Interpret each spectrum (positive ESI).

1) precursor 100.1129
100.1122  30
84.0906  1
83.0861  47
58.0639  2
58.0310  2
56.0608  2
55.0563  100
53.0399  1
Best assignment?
[M+H]+ of Cyclohexylamine (C6H13N); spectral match. NC1CCCCC1 Regioisomers cannot be ruled out by MS2. RT = 509 s.
Peaks: 100.1122 = C6H14N+ precursor; 83.0861 = C6H11+; 58.0639 = C3H8N+

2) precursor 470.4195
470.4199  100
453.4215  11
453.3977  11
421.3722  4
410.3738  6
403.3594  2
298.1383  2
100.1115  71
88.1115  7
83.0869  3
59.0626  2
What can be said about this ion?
Composition C28H56NO4+; not identified further. Class: Carboxylic acids and derivatives. RT = 256 s.
Ranked candidates for C28H55NO4 [M+H]+: CCCCCCCCCCCCCCCCCCOC(=O)C(CC(C)C)N(C)C(=O)OCC: 0.06; CCCCCCCCCCCCCCCCCOC(=O)C(CC(C)C)N(C)C(=O)OCCC: 0.06; CCCCCCCCCCCCCCCOC(=O)C(CC(C)C)N(C)C(=O)OCC(C)(C)C: 0.05; CCCCCCCCCCCCCCCCOC(=O)C(CC(C)C)N(C)C(=O)OCC(C)C: 0.05; CCCCCCCCCCCCCCCCOC(=O)C(CC(C)C)N(C)C(=O)OCCCC: 0.04; something else: 0.74
Peaks: 470.4199 = C28H56NO4+ precursor; 100.1115 = C6H14N+; 88.1115 = C5H14N+

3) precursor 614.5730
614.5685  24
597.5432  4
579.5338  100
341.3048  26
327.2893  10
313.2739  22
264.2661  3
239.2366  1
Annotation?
Lipid: DG 34:0 (C37H72O5, [M+NH4]+). Only the total of carbons and double bonds is known. RT = 505 s.
Peaks: 614.5685 = C37H76NO5+ precursor; 597.5432 = C37H73O5+; 579.5338 = C37H71O4+; 341.3048 = C21H41O3+; 327.2893 = C20H39O3+; 313.2739 = C19H37O3+

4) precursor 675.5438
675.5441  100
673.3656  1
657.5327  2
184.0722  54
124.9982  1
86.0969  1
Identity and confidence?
sphingomyelin; SM 32:1;O2; C37H75N2O6P; [M+H]+. RT = 320 s.
Peaks: 675.5441 = C37H76N2O6P+ precursor; 657.5327 = C37H74N2O5P+; 184.0722 = C5H15NO4P+

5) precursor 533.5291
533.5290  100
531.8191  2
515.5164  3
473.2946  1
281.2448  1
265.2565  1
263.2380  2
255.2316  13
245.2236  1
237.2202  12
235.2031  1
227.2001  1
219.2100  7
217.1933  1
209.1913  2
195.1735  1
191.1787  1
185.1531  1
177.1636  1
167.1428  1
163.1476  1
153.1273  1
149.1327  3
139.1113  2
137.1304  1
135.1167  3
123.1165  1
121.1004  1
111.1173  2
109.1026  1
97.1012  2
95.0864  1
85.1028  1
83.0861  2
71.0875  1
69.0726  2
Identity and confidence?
Best ion formula, uncertain: C36H69O2+. RT = 585 s.
Peaks: 533.5290 = C36H69O2+ precursor; 515.5164 = C36H67O+; 263.2380 = C18H31O+; 255.2316 = C16H31O2+; 237.2202 = C16H29O+; 227.2001 = C14H27O2+; 219.2100 = C16H27+; 217.1933 = C16H25+; 209.1913 = C14H25O+; 195.1735 = C13H23O+; 191.1787 = C14H23+; 185.1531 = C11H21O2+; 177.1636 = C13H21+; 167.1428 = C11H19O+; 163.1476 = C12H19+; 153.1273 = C10H17O+; 149.1327 = C11H17+; 139.1113 = C9H15O+; 135.1167 = C10H15+; 123.1165 = C9H15+; 121.1004 = C9H13+; 111.1173 = C8H15+; 97.1012 = C7H13+; 95.0864 = C7H11+; 83.0861 = C6H11+

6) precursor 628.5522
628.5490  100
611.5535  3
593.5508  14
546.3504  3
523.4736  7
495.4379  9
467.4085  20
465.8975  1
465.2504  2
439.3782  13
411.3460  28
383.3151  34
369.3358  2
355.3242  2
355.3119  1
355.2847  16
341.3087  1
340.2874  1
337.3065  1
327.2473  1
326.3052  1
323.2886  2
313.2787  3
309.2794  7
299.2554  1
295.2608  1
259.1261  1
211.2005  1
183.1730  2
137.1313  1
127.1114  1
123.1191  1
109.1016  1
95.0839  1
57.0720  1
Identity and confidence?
triacylglycerol; TG 34:0; C37H70O6; [M+NH4]+. Sum composition; the individual chains are not resolved. RT = 497 s.
Peaks: 628.5490 = C37H74NO6+ precursor; 523.4736 = C33H63O4+; 495.4379 = C31H59O4+; 467.4085 = C29H55O4+; 439.3782 = C27H51O4+; 411.3460 = C25H47O4+; 383.3151 = C23H43O4+; 369.3358 = C23H45O3+; 355.2847 = C21H39O4+; 309.2794 = C20H37O2+; 183.1730 = C12H23O+

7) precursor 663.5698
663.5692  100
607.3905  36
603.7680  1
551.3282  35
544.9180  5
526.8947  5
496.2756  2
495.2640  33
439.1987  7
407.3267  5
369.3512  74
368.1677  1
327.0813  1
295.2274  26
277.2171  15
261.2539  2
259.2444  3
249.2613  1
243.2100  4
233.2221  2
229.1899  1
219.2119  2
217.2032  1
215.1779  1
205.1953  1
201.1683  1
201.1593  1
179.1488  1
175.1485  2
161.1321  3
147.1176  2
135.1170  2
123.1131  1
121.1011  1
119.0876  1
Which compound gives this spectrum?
Likely formula C45H74O3 ([M+H]+, ion C45H75O3+). Class: Steroids and steroid derivatives. RT = 567 s.
Peaks: 663.5692 = C45H75O3+ precursor; 369.3512 = C27H45+; 295.2274 = C18H31O3+; 277.2171 = C18H29O2+; 243.2100 = C18H27+; 161.1321 = C12H17+

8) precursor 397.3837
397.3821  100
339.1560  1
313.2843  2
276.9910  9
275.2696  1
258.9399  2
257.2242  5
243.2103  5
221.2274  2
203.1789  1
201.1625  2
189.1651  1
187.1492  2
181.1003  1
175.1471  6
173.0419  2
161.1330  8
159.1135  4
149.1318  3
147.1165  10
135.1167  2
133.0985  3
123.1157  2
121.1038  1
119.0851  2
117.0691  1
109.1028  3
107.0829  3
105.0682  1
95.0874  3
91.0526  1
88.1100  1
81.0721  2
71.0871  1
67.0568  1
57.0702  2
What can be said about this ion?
Composition C29H49+; not identified further. RT = 571 s.
Peaks: 397.3821 = C29H49+ precursor; 257.2242 = C19H29+; 243.2103 = C18H27+; 221.2274 = C16H29+; 203.1789 = C15H23+; 201.1625 = C15H21+; 187.1492 = C14H19+; 175.1471 = C13H19+; 161.1330 = C12H17+; 149.1318 = C11H17+; 147.1165 = C11H15+; 135.1167 = C10H15+; 123.1157 = C9H15+; 119.0851 = C9H11+; 117.0691 = C9H9+; 57.0702 = C4H9+

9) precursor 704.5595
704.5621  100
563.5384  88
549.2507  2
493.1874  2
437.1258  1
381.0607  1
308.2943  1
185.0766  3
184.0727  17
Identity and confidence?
Composition C39H79NO7P+; not identified further. Class: Glycerophospholipids. RT = 437 s.
Peaks: 704.5621 = C39H79NO7P+ precursor; 563.5384 = C37H71O3+; 184.0727 = C5H15NO4P+

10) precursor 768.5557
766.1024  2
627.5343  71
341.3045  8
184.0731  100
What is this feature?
Composition C43H79NO8P+; not identified further. Class: Glycerophospholipids. RT = 425 s.
Peaks: 627.5343 = C41H71O4+; 341.3045 = C21H41O3+; 184.0731 = C5H15NO4P+

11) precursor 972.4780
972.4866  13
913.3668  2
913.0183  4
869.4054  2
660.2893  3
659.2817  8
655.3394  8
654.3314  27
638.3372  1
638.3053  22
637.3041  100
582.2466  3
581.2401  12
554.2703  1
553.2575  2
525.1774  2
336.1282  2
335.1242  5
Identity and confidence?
Unassigned. RT = 167 s

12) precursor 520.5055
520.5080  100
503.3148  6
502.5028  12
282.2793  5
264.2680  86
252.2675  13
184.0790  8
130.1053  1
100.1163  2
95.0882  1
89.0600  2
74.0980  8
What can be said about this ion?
Likely formula C34H67NO3 ([M+H-H2O]+, ion C34H66NO2+). Class: Sphingolipids. RT = 342 s.
Peaks: 520.5080 = C34H66NO2+ precursor; 282.2793 = C18H36NO+; 264.2680 = C18H34N+; 252.2675 = C17H34N+

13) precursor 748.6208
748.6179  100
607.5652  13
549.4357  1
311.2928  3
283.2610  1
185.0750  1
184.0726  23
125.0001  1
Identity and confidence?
[M+H]+ of PC O-34:0, C42H86NO7P (rule-based lipid annotation). RT = 469 s.
Peaks: 748.6179 = C42H87NO7P+ precursor; 607.5652 = C39H75O4+; 311.2928 = C20H39O2+; 283.2610 = C18H35O2+; 184.0726 = C5H15NO4P+

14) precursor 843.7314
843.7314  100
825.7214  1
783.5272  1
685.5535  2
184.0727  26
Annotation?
Likely formula C49H99N2O6P ([M+H]+, ion C49H100N2O6P+). Class: Sphingolipids. RT = 542 s.
Peaks: 843.7314 = C49H100N2O6P+ precursor; 825.7214 = C49H98N2O5P+; 685.5535 = C40H78O6P+; 184.0727 = C5H15NO4P+

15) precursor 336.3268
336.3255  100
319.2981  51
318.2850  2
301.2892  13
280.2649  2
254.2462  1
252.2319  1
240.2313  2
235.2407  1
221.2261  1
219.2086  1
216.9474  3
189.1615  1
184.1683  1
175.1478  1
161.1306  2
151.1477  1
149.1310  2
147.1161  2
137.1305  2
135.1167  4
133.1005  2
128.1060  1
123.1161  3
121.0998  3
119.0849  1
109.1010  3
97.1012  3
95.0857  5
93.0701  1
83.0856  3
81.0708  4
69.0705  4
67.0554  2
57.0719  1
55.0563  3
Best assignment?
Composition C22H42NO+; not identified further. RT = 234 s.
Peaks: 336.3255 = C22H42NO+ precursor; 319.2981 = C22H39O+; 301.2892 = C22H37+; 149.1310 = C11H17+; 135.1167 = C10H15+; 123.1161 = C9H15+; 121.0998 = C9H13+; 109.1010 = C8H13+; 97.1012 = C7H13+; 95.0857 = C7H11+; 83.0856 = C6H11+; 81.0708 = C6H9+; 69.0705 = C5H9+

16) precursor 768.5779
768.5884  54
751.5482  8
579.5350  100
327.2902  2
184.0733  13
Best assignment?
Likely formula C40H79O10P ([M+NH4]+, ion C40H83NO10P+). Class: Glycerophospholipids. RT = 382 s.
Peaks: 751.5482 = C40H80O10P+; 579.5350 = C37H71O4+; 184.0733 = C5H15NO4P+

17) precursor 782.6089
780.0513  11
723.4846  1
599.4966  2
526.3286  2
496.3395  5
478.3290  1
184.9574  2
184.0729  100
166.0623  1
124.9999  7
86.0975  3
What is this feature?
Precursor ion composition C45H85NO7P+; no structure assigned. RT = 383 s.
Peaks: 496.3395 = C24H51NO7P+; 184.0729 = C5H15NO4P+; 124.9999 = C2H6O4P+

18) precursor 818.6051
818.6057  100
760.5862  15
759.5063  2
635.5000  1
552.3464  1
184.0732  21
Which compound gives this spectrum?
ether phosphatidylcholine; PC O-40:7; C48H84NO7P; [M+H]+. Sum composition; the individual chains are not resolved. RT = 411 s.
Peaks: 818.6057 = C48H85NO7P+ precursor; 184.0732 = C5H15NO4P+

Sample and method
Species: Ovis aries
Study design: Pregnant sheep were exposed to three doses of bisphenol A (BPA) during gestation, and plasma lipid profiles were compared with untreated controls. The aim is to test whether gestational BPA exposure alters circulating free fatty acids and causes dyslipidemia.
Run details: treatment: gestational BPA; material: plasma; dose: medium
Dataset: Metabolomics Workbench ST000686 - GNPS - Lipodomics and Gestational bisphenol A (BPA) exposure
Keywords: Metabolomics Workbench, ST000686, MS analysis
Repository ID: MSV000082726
